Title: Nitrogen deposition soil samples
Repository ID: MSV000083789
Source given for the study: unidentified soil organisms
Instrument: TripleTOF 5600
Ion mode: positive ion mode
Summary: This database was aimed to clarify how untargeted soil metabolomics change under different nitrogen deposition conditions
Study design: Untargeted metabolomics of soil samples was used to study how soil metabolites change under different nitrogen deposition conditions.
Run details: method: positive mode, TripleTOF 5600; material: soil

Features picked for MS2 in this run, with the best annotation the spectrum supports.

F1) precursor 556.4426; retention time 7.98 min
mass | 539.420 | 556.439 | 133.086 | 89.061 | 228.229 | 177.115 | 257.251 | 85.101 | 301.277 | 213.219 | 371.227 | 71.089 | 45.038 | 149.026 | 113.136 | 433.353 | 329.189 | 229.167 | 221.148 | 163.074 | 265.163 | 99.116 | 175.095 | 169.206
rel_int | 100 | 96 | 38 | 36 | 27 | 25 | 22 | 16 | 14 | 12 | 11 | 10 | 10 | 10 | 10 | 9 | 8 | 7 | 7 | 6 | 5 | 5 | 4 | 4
ann | C28H59O9+ (NH3 lost) | C28H62NO9+ precursor | C6H13O3+ | C4H9O2+ | - | - | - | C6H13+ | C18H37O3+ | - | C16H35O9+ | - | - | - | - | - | - | - | - | - | C12H25O6+ | - | C8H15O4+ | -
Annotation: The ion is C28H62NO9+.

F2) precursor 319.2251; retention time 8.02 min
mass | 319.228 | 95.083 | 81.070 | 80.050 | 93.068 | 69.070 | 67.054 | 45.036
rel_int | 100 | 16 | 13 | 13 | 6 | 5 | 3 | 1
ann | C18H32NaO3+ precursor | - | C6H9+ | - | - | C5H9+ | C5H7+ | -
Annotation: The ion is C18H32NaO3+. This ion alone may not settle the call.

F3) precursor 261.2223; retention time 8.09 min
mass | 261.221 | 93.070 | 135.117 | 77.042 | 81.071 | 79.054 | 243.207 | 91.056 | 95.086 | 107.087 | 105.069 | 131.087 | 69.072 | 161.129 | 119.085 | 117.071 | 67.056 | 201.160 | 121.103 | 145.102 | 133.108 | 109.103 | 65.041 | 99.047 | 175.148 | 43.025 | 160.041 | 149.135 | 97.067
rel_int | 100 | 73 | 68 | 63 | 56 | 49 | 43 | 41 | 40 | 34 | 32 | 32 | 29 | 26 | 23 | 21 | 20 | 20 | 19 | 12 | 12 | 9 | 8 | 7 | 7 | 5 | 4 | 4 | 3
ann | C18H29O+ precursor | C7H9+ | C10H15+ | - | C6H9+ | C6H7+ | - | C7H7+ | C7H11+ | C8H11+ | C8H9+ | C10H11+ | - | - | C9H11+ | C9H9+ | C5H7+ | - | - | C11H13+ | - | - | - | - | C13H19+ (C5H10O lost) | - | - | - | -
Annotation: The ion is C18H29O+.
